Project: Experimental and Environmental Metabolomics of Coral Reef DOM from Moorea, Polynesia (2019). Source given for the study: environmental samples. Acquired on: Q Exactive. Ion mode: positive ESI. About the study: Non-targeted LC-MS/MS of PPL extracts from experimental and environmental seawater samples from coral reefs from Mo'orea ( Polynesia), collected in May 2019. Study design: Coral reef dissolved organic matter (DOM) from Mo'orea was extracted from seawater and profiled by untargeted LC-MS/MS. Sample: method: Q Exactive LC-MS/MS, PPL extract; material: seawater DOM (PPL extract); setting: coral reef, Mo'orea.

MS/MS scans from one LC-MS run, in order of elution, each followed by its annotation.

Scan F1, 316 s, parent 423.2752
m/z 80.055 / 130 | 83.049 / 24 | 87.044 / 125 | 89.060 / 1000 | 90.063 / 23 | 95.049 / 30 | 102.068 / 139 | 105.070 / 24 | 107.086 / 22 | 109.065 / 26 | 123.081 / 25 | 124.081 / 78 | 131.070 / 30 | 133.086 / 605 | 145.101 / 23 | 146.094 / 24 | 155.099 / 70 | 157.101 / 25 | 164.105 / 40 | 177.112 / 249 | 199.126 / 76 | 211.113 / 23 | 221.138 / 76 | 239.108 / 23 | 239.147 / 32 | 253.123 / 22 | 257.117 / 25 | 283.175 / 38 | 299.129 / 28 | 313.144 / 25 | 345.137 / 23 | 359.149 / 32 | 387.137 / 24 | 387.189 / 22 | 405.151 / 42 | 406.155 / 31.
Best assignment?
Unassigned.

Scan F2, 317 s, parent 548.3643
m/z 79.054 / 13 | 81.070 / 84 C6H9+ | 83.086 / 14 | 85.065 / 14 | 87.044 / 141 C4H7O2+ | 89.060 / 1000 C4H9O2+ | 95.049 / 23 | 97.065 / 14 | 99.044 / 23 | 99.081 / 292 C6H11O+ | 103.075 / 17 | 107.070 / 26 | 107.085 / 13 | 109.065 / 16 | 111.044 / 12 | 113.096 / 27 | 121.065 / 12 | 131.070 / 44 C6H11O3+ | 133.086 / 771 C6H13O3+ | 143.107 / 82 C8H15O2+ | 151.097 / 35 | 155.071 / 13 | 167.071 / 13 | 175.097 / 17 | 177.112 / 190 C8H17O4+ | 187.133 / 39 | 195.123 / 59 C8H19O5+ | 221.139 / 24 | 231.159 / 49 C12H23O4+ | 239.149 / 65 C10H23O6+ | 249.170 / 18 | 275.186 / 19 | 283.176 / 47 C12H27O7+ | 293.197 / 18 | 513.326 / 18 | 531.338 / 226 C24H51O12+ loss of NH3.
What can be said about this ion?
Likely formula C24H50O12 ([M+NH4]+, ion C24H54NO12+). Likely class: Organooxygen compounds. Confidence 0.99.

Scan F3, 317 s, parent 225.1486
m/z 81.070 / 51 C6H9+ | 83.049 / 21 | 85.029 / 1000 C4H5O2+ | 93.070 / 32 | 95.049 / 33 | 95.086 / 64 C7H11+ | 97.065 / 19 | 99.044 / 180 C5H7O2+ | 105.070 / 31 | 107.085 / 138 C8H11+ | 109.065 / 85 C7H9O+ | 109.101 / 51 C8H13+ | 119.086 / 44 C9H11+ | 121.101 / 101 C9H13+ | 123.080 / 112 C8H11O+ | 123.117 / 606 C9H15+ | 125.096 / 80 C8H13O+ | 133.101 / 23 | 137.096 / 39 | 139.075 / 19 | 139.112 / 57 C9H15O+ loss of C4H6O2 | 147.080 / 29 | 147.117 / 29 | 149.096 / 88 C10H13O+ loss of C3H8O2 | 151.075 / 117 C9H11O2+ loss of C4H10O | 161.096 / 33 | 161.132 / 20 | 165.091 / 47 C10H13O2+ loss of C3H8O | 165.127 / 42 C11H17O+ loss of C2H4O2 | 167.107 / 120 C10H15O2+ loss of C3H6O | 179.107 / 52 C11H15O2+ loss of C2H6O | 183.138 / 78 C11H19O2+ loss of C2H2O | 189.127 / 32 | 207.102 / 44 | 207.138 / 907 C13H19O2+ loss of H2O | 225.148 / 272 C13H21O3+ precursor.
Annotation?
Ion formula C13H21O3+; adduct and structure open. Confidence 1.00.

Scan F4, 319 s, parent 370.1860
m/z 87.044 / 177 C4H7O2+ | 89.060 / 135 C4H9O2+ | 99.044 / 145 C5H7O2+ | 101.060 / 1000 C5H9O2+ | 103.039 / 98 C4H7O3+ | 113.060 / 94 C6H9O2+ | 117.055 / 276 C5H9O3+ | 157.101 / 85 C12H13+ | 171.117 / 78 C13H15+ | 203.107 / 85 C13H15O2+ | 215.107 / 95 | 217.122 / 86 C14H17O2+ | 229.123 / 154 C15H17O2+ | 243.102 / 83 C15H15O3+ | 243.138 / 141 C16H19O2+ | 247.133 / 87 C15H19O3+ | 257.118 / 124 C16H17O3+ | 261.113 / 109 C15H17O4+ | 261.149 / 102 C16H21O3+ | 271.133 / 189 C17H19O3+ loss of CH9NO4 | 275.128 / 137 C16H19O4+ loss of C2H9NO3 | 289.108 / 141 C16H17O5+ loss of C2H11NO2 | 289.144 / 350 C17H21O4+ loss of CH7NO3 | 293.139 / 92 C16H21O5+ loss of C2H7NO2 | 299.128 / 116 C18H19O4+ loss of H9NO3 | 303.123 / 83 C17H19O5+ loss of CH9NO2 | 307.118 / 141 C16H19O6+ loss of C2H9NO | 307.155 / 240 C17H23O5+ loss of CH5NO2 | 317.102 / 92 | 317.139 / 368 C18H21O5+ loss of 2 H2O + NH3 | 317.176 / 111 | 335.113 / 238 | 335.150 / 604 C18H23O6+ loss of H2O + NH3 | 335.186 / 100 | 353.123 / 172 | 353.160 / 372 C18H25O7+ loss of NH3.
Best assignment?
Likely formula C18H24O7 ([M+NH4]+, ion C18H28NO7+). Confidence 1.00.

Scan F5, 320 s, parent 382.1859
m/z 157.101 / 142 C12H13+ | 171.117 / 146 C13H15+ | 173.096 / 126 C12H13O+ | 199.112 / 127 C14H15O+ | 213.128 / 157 C15H17O+ | 215.108 / 116 C14H15O2+ | 227.108 / 129 | 229.123 / 132 C15H17O2+ | 231.138 / 123 C15H19O2+ | 241.123 / 198 C16H17O2+ | 255.138 / 244 C17H19O2+ | 257.154 / 160 C17H21O2+ | 259.133 / 166 C16H19O3+ | 269.118 / 134 C17H17O3+ | 273.113 / 133 C16H17O4+ | 273.149 / 203 C17H21O3+ | 283.133 / 291 C18H19O3+ loss of CH9NO4 | 285.149 / 126 C18H21O3+ loss of CH7NO4 | 287.128 / 217 C17H19O4+ loss of C2H9NO3 | 301.108 / 163 C17H17O5+ loss of C2H11NO2 | 301.144 / 604 C18H21O4+ loss of CH7NO3 | 305.139 / 158 C17H21O5+ loss of C2H7NO2 | 311.128 / 155 C19H19O4+ loss of H9NO3 | 319.118 / 200 C17H19O6+ loss of C2H9NO | 319.155 / 448 C18H23O5+ loss of CH5NO2 | 329.139 / 551 C19H21O5+ loss of 2 H2O + NH3 | 329.176 / 197 | 347.112 / 306 | 347.150 / 1000 C19H23O6+ loss of H2O + NH3 | 347.186 / 194 | 350.161 / 114 C18H24NO6+ loss of CH4O | 364.141 / 142 | 364.177 / 218 | 365.122 / 295 | 365.160 / 917 C19H25O7+ loss of NH3 | 382.186 / 311 C19H28NO7+ precursor.
Which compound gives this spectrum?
Ion formula C19H28NO7+; adduct and structure open. Confidence 1.00.

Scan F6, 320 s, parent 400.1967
m/z 89.060 / 477 C4H9O2+ | 103.075 / 164 C5H11O2+ | 114.091 / 1000 | 117.055 / 376 C5H9O3+ | 133.086 / 347 C6H13O3+ | 203.107 / 169 C13H15O2+ | 215.108 / 162 C14H15O2+ | 217.123 / 174 C14H17O2+ | 231.102 / 179 | 231.138 / 165 C15H19O2+ | 241.123 / 190 C16H17O2+ | 242.176 / 189 C13H24NO3+ | 245.117 / 219 | 255.138 / 167 C17H19O2+ | 259.096 / 169 | 259.133 / 243 C16H19O3+ | 273.112 / 190 C16H17O4+ | 273.148 / 238 C17H21O3+ | 283.132 / 165 C18H19O3+ | 287.127 / 299 C17H19O4+ | 291.122 / 212 C16H19O5+ | 301.143 / 432 C18H21O4+ loss of CH9NO4 | 305.101 / 204 C16H17O6+ loss of C3H13NO2 | 305.138 / 288 C17H21O5+ loss of C2H9NO3 | 319.117 / 276 | 319.154 / 537 C18H23O5+ loss of CH7NO3 | 329.138 / 288 C19H21O5+ loss of H9NO3 | 333.133 / 219 C18H21O6+ loss of CH9NO2 | 337.127 / 308 | 337.164 / 308 C18H25O6+ loss of CH5NO2 | 347.111 / 193 | 347.148 / 641 | 365.121 / 448 | 365.159 / 887 C19H25O7+ loss of H2O + NH3 | 383.131 / 266 | 383.169 / 336 C19H27O8+ loss of NH3.
Best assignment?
Ion formula C19H30NO8+; adduct and structure open. Confidence 0.99.

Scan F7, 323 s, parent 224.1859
m/z 83.086 / 68 C6H11+ | 89.060 / 1000 C4H9O2+ (*CCOCCO) | 101.096 / 128 C6H13O+ (*CCOCCCC) | 107.070 / 37 | 133.086 / 357 | 145.122 / 151 C8H17O2+ (*CCOCCOCCCC) | 151.097 / 389 C6H15O4+ (*OCCOCCOCCO) | 207.159 / 351 C10H23O4+ loss of NH3.
Which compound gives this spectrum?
Triethylene glycol monobutyl ether, CCCCOCCOCCOCCO; C10H22O4, [M+NH4]+. No standard was run. Likely class: Organooxygen compounds. Confidence 0.96.
Structure candidates for C10H22O4 [M+NH4]+, most likely first: Triethylene glycol monobutyl ether, CCCCOCCOCCOCCO, p=0.96; something else, p=0.04

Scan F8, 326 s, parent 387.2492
m/z 81.070 / 63 C6H9+ | 83.049 / 70 C5H7O+ | 93.070 / 62 C7H9+ | 95.049 / 76 C6H7O+ | 97.065 / 73 C6H9O+ | 100.112 / 220 C6H14N+ | 107.086 / 69 C8H11+ | 109.065 / 78 C7H9O+ | 111.044 / 129 C6H7O2+ | 114.092 / 202 C6H12NO+ | 119.086 / 56 C9H11+ | 123.081 / 63 C8H11O+ | 128.071 / 113 C6H10NO2+ | 131.086 / 61 C10H11+ | 135.081 / 58 C9H11O+ | 140.071 / 57 C7H10NO2+ | 161.096 / 67 C11H13O+ | 182.154 / 268 C11H20NO+ | 203.107 / 58 C13H15O2+ | 210.149 / 1000 C12H20NO2+ | 227.176 / 77 C12H23N2O2+ | 228.160 / 208 C12H22NO3+ | 231.102 / 57 | 242.176 / 437 C13H24NO3+ | 245.118 / 55 | 288.132 / 62 | 306.142 / 88 | 324.153 / 81 | 334.138 / 101 | 334.174 / 55 | 337.213 / 236 C18H29N2O4+ loss of CH6O2 | 338.130 / 58 | 352.148 / 192 | 355.223 / 78 C18H31N2O5+ loss of CH4O | 369.240 / 217 C19H33N2O5+ loss of H2O | 370.157 / 96.
What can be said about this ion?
Likely formula C19H34N2O6 ([M+H]+, ion C19H35N2O6+). Confidence 0.94.

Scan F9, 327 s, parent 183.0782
m/z 98.984 / 1000 H4O4P+ loss of C6H12 | 127.015 / 345 C2H8O4P+ loss of C4H8 | 155.047 / 111 C4H12O4P+ loss of C2H4 | 183.078 / 16 C6H16O4P+ precursor.
What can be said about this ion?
Triethyl phosphate, CCOP(=O)(OCC)OCC; C6H15O4P, [M+H]+. No standard was run. Likely class: Organic phosphoric acids and derivatives. Confidence 0.98.
Structure candidates for C6H15O4P [M+H]+, most likely first: Triethyl phosphate, CCOP(=O)(OCC)OCC, p=0.98; something else, p=0.02

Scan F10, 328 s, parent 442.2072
m/z 227.108 / 244 C15H15O2+ | 229.123 / 222 C15H17O2+ | 241.123 / 265 C16H17O2+ | 255.138 / 237 | 269.117 / 256 | 273.113 / 227 | 283.133 / 312 C18H19O3+ | 287.128 / 295 | 297.149 / 236 C19H21O3+ | 301.108 / 245 | 301.144 / 351 C18H21O4+ | 311.128 / 263 C19H19O4+ | 315.123 / 326 C18H19O5+ | 315.160 / 326 C19H23O4+ | 325.144 / 227 C20H21O4+ | 329.139 / 440 C19H21O5+ | 333.133 / 275 C18H21O6+ | 343.117 / 265 C19H19O6+ loss of C2H13NO3 | 343.154 / 516 C20H23O5+ loss of CH9NO4 | 347.113 / 271 C18H19O7+ loss of C3H13NO2 | 347.150 / 405 C19H23O6+ loss of C2H9NO3 | 357.134 / 235 C20H21O6+ loss of CH11NO3 | 361.128 / 422 C19H21O7+ loss of C2H11NO2 | 361.165 / 625 C20H25O6+ loss of CH7NO3 | 365.161 / 273 C19H25O7+ loss of C2H7NO2 | 371.149 / 370 C21H23O6+ loss of H9NO3 | 375.145 / 320 C20H23O7+ loss of CH9NO2 | 379.139 / 372 C19H23O8+ loss of C2H9NO | 379.177 / 314 C20H27O7+ loss of CH5NO2 | 389.121 / 259 | 389.160 / 835 C21H25O7+ loss of 2 H2O + NH3 | 393.156 / 240 C20H25O8+ loss of CH7NO | 407.132 / 534 | 407.171 / 1000 C21H27O8+ loss of H2O + NH3 | 425.140 / 250 | 425.182 / 388 C21H29O9+ loss of NH3.
Annotation?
Likely formula C21H28O9 ([M+NH4]+, ion C21H32NO9+). Confidence 0.95.

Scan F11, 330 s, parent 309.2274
m/z 85.065 / 84 C5H9O+ | 93.070 / 82 C7H9+ | 97.065 / 63 C6H9O+ | 99.081 / 62 C6H11O+ | 105.070 / 65 C8H9+ | 107.086 / 67 C8H11+ | 109.065 / 75 C7H9O+ | 115.076 / 65 C6H11O2+ | 117.055 / 82 C5H9O3+ | 117.091 / 1000 C6H13O2+ | 119.086 / 79 C9H11+ | 133.101 / 70 C10H13+ | 135.081 / 61 C9H11O+ | 145.101 / 81 C11H13+ | 157.101 / 87 C12H13+ | 159.117 / 73 C12H15+ | 161.096 / 78 C11H13O+ | 171.117 / 74 | 175.112 / 83 | 175.133 / 183 C9H19O3+ | 185.096 / 75 | 189.091 / 93 | 199.112 / 73 | 203.107 / 115 | 217.123 / 121 | 231.102 / 104 | 231.138 / 68 | 245.118 / 129 | 249.033 / 99 | 249.111 / 66 | 263.129 / 86 | 273.113 / 72 | 273.149 / 78 | 291.124 / 125 | 291.160 / 78 | 309.224 / 99.
Best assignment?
Likely formula C15H32O6 ([M+H]+, ion C15H33O6+). Confidence 0.98.

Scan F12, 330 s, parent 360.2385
m/z 83.086 / 146 C6H11+ | 107.086 / 275 C8H11+ | 135.081 / 198 C9H11O+ | 139.076 / 159 C8H11O2+ | 149.096 / 229 C10H13O+ | 159.117 / 210 C12H15+ | 165.091 / 232 C10H13O2+ | 179.107 / 263 C11H15O2+ | 187.112 / 352 C13H15O+ | 203.143 / 264 | 205.122 / 755 | 207.138 / 251 | 215.107 / 190 | 219.102 / 211 | 221.154 / 311 | 233.117 / 737 | 243.175 / 228 C17H23O+ | 247.096 / 186 | 249.149 / 267 C15H21O3+ | 251.128 / 992 | 261.185 / 347 C17H25O2+ loss of CH9NO4 | 265.107 / 210 | 267.159 / 424 C15H23O4+ loss of C3H11NO2 | 271.169 / 346 C18H23O2+ loss of H11NO4 | 279.123 / 239 | 289.180 / 542 C18H25O3+ loss of H9NO3 | 293.102 / 188 | 297.134 / 187 | 307.118 / 195 | 307.155 / 199 | 307.191 / 1000 C18H27O4+ loss of 2 H2O + NH3 | 311.112 / 163 | 325.128 / 370 | 325.164 / 157 | 325.201 / 589 C18H29O5+ loss of H2O + NH3 | 343.139 / 161.
What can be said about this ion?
Likely formula C18H30O6 ([M+NH4]+, ion C18H34NO6+). Confidence 0.99.

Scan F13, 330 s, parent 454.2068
m/z 109.065 / 193 C7H9O+ | 211.113 / 161 C15H15O+ | 227.107 / 160 C15H15O2+ | 241.123 / 176 C16H17O2+ | 253.124 / 181 | 267.138 / 190 | 271.133 / 174 C17H19O3+ | 285.149 / 187 C18H21O3+ | 295.133 / 211 C19H19O3+ | 299.128 / 209 | 309.149 / 209 C20H21O3+ | 313.144 / 326 C19H21O4+ | 323.128 / 167 C20H19O4+ | 327.123 / 161 C19H19O5+ | 327.160 / 313 C20H23O4+ | 337.144 / 195 C21H21O4+ | 341.139 / 330 C20H21O5+ | 345.133 / 200 C19H21O6+ | 345.171 / 183 C20H25O5+ | 355.155 / 462 C21H23O5+ loss of CH9NO4 | 359.112 / 169 C19H19O7+ loss of C3H13NO2 | 359.150 / 292 C20H23O6+ loss of C2H9NO3 | 373.127 / 243 | 373.165 / 612 C21H25O6+ loss of CH7NO3 | 377.161 / 196 C20H25O7+ loss of C2H7NO2 | 383.149 / 279 C22H23O6+ loss of H9NO3 | 387.145 / 177 C21H23O7+ loss of CH9NO2 | 391.138 / 239 | 391.177 / 326 C21H27O7+ loss of CH5NO2 | 401.160 / 710 C22H25O7+ loss of 2 H2O + NH3 | 401.199 / 167 | 419.128 / 264 | 419.171 / 1000 C22H27O8+ loss of H2O + NH3 | 437.137 / 171 | 437.189 / 535 | 454.204 / 212 C22H32NO9+ precursor.
Annotation?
Likely formula C22H28O9 ([M+NH4]+, ion C22H32NO9+). Likely class: Prenol lipids. Confidence 0.97.

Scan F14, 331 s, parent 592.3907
m/z 81.070 / 127 C6H9+ | 83.049 / 33 | 87.044 / 174 C4H7O2+ | 89.060 / 1000 C4H9O2+ | 95.049 / 60 C6H7O+ | 95.086 / 36 | 97.065 / 33 | 99.044 / 59 C5H7O2+ | 99.081 / 215 C6H11O+ | 107.085 / 34 | 109.065 / 54 C7H9O+ | 111.044 / 39 | 113.096 / 41 C7H13O+ | 121.065 / 43 C8H9O+ | 123.081 / 35 | 125.060 / 34 | 131.071 / 42 C6H11O3+ | 133.086 / 913 C6H13O3+ | 135.081 / 34 | 137.060 / 38 | 143.107 / 155 C8H15O2+ | 147.081 / 39 | 151.076 / 34 | 151.097 / 47 C6H15O4+ | 153.055 / 33 | 163.076 / 33 | 167.070 / 34 | 169.086 / 33 | 177.113 / 181 C8H17O4+ | 181.086 / 34 | 187.133 / 83 C10H19O3+ | 195.122 / 58 C8H19O5+ | 231.160 / 102 C12H23O4+ | 239.149 / 43 C10H23O6+ | 381.248 / 33 | 575.364 / 119 C26H55O13+ loss of NH3.
Best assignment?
Likely formula C26H54O13 ([M+NH4]+, ion C26H58NO13+). Likely class: Organooxygen compounds. Confidence 0.97.

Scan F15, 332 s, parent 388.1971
m/z 109.065 / 186 C7H9O+ | 191.107 / 192 C12H15O2+ | 205.086 / 183 C12H13O3+ | 205.123 / 177 C13H17O2+ | 215.107 / 227 | 219.102 / 224 | 229.123 / 257 C15H17O2+ | 233.117 / 212 | 247.097 / 221 | 247.133 / 261 C15H19O3+ | 257.117 / 256 C16H17O3+ | 261.113 / 223 C15H17O4+ | 261.149 / 204 C16H21O3+ | 265.108 / 202 | 275.092 / 217 C15H15O5+ | 275.128 / 383 C16H19O4+ | 279.123 / 254 C15H19O5+ | 289.144 / 430 C17H21O4+ loss of CH9NO4 | 293.102 / 313 C15H17O6+ loss of C3H13NO2 | 293.139 / 342 C16H21O5+ loss of C2H9NO3 | 303.123 / 259 C17H19O5+ loss of CH11NO3 | 307.118 / 383 C16H19O6+ loss of C2H11NO2 | 307.154 / 991 C17H23O5+ loss of CH7NO3 | 311.113 / 177 C15H19O7+ loss of C3H11NO | 317.139 / 312 C18H21O5+ loss of H9NO3 | 321.097 / 179 | 321.134 / 318 C17H21O6+ loss of CH9NO2 | 325.128 / 367 C16H21O7+ loss of C2H9NO | 325.165 / 236 C17H25O6+ loss of CH5NO2 | 335.113 / 214 | 335.149 / 745 C18H23O6+ loss of 2 H2O + NH3 | 339.144 / 247 C17H23O7+ loss of CH7NO | 353.122 / 429 | 353.160 / 1000 C18H25O7+ loss of H2O + NH3 | 371.133 / 191 | 371.171 / 262 C18H27O8+ loss of NH3.
Which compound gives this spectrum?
Likely formula C18H26O8 ([M+NH4]+, ion C18H30NO8+). Confidence 0.98.

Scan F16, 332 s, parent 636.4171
m/z 79.054 / 10 | 81.070 / 55 C6H9+ | 83.086 / 11 | 85.065 / 13 | 87.044 / 159 C4H7O2+ | 89.060 / 1000 C4H9O2+ | 95.049 / 11 | 99.044 / 12 | 99.081 / 235 C6H11O+ | 103.076 / 15 | 107.070 / 18 | 107.086 / 11 | 113.096 / 39 | 117.091 / 14 | 125.097 / 11 | 131.071 / 48 C6H11O3+ | 133.086 / 762 C6H13O3+ | 141.091 / 14 | 143.107 / 65 C8H15O2+ | 151.097 / 21 | 175.097 / 26 | 177.112 / 208 C8H17O4+ | 187.133 / 30 | 195.123 / 36 | 221.138 / 35 | 231.159 / 33 | 239.149 / 53 C10H23O6+ | 275.186 / 14 | 283.176 / 53 C12H27O7+ | 327.202 / 33 | 371.228 / 14 | 601.382 / 12 | 619.391 / 163 C28H59O14+ loss of NH3.
Best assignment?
Likely formula C28H58O14 ([M+NH4]+, ion C28H62NO14+). Confidence 0.99.

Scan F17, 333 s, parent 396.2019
m/z 157.101 / 154 C12H13+ | 215.107 / 153 C14H15O2+ | 227.107 / 158 | 229.123 / 185 C15H17O2+ | 241.123 / 206 | 243.138 / 163 C16H19O2+ | 255.102 / 154 | 255.138 / 236 C17H19O2+ | 259.133 / 152 C16H19O3+ | 269.118 / 208 C17H17O3+ | 269.154 / 248 C18H21O2+ | 271.133 / 151 C17H19O3+ | 273.113 / 158 | 273.149 / 156 C17H21O3+ | 283.133 / 204 C18H19O3+ | 287.128 / 281 C17H19O4+ | 287.164 / 150 C18H23O3+ | 297.113 / 168 C18H17O4+ loss of C2H13NO3 | 297.149 / 363 C19H21O3+ loss of CH9NO4 | 301.108 / 178 C17H17O5+ loss of C3H13NO2 | 301.144 / 226 C18H21O4+ loss of C2H9NO3 | 315.123 / 393 C18H19O5+ loss of C2H11NO2 | 315.160 / 581 C19H23O4+ loss of CH7NO3 | 319.155 / 165 C18H23O5+ loss of C2H7NO2 | 325.144 / 212 C20H21O4+ loss of H9NO3 | 333.134 / 464 C18H21O6+ loss of C2H9NO | 333.171 / 297 C19H25O5+ loss of CH5NO2 | 343.117 / 276 | 343.155 / 667 C20H23O5+ loss of 2 H2O + NH3 | 361.128 / 745 | 361.166 / 1000 C20H25O6+ loss of H2O + NH3 | 378.156 / 178 | 378.193 / 160 | 379.139 / 723 | 379.177 / 652 C20H27O7+ loss of NH3 | 396.206 / 289 C20H30NO7+ precursor.
What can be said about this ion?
Likely formula C20H26O7 ([M+NH4]+, ion C20H30NO7+). Confidence 0.99.

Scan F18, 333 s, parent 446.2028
m/z 83.049 / 288 C5H7O+ | 95.049 / 363 C6H7O+ | 109.065 / 372 C7H9O+ | 123.081 / 357 C8H11O+ | 135.081 / 273 C9H11O+ | 151.075 / 281 C9H11O2+ | 155.071 / 335 C8H11O3+ | 163.075 / 283 C10H11O2+ | 165.091 / 295 C10H13O2+ | 167.071 / 308 C9H11O3+ | 189.091 / 301 C12H13O2+ | 219.102 / 280 C13H15O3+ | 231.102 / 275 C14H15O3+ | 245.118 / 290 C15H17O3+ | 259.133 / 301 | 273.113 / 361 | 287.128 / 459 C17H19O4+ | 291.123 / 419 | 301.107 / 284 C17H17O5+ | 301.144 / 282 C18H21O4+ | 305.139 / 396 C17H21O5+ | 315.123 / 472 C18H19O5+ | 319.118 / 365 C17H19O6+ | 319.155 / 331 C18H23O5+ | 333.134 / 715 C18H21O6+ | 347.150 / 550 C19H23O6+ loss of CH9NO4 | 351.144 / 580 C18H23O7+ loss of C2H9NO3 | 361.128 / 472 C19H21O7+ loss of CH11NO3 | 365.160 / 790 C19H25O7+ loss of CH7NO3 | 375.144 / 452 C20H23O7+ loss of H9NO3 | 379.139 / 587 C19H23O8+ loss of CH9NO2 | 383.171 / 341 C19H27O8+ loss of CH5NO2 | 393.155 / 984 C20H25O8+ loss of 2 H2O + NH3 | 397.150 / 381 C19H25O9+ loss of CH7NO | 411.166 / 1000 C20H27O9+ loss of H2O + NH3 | 429.180 / 270.
Identity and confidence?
Likely formula C20H28O10 ([M+NH4]+, ion C20H32NO10+). Confidence 0.98.
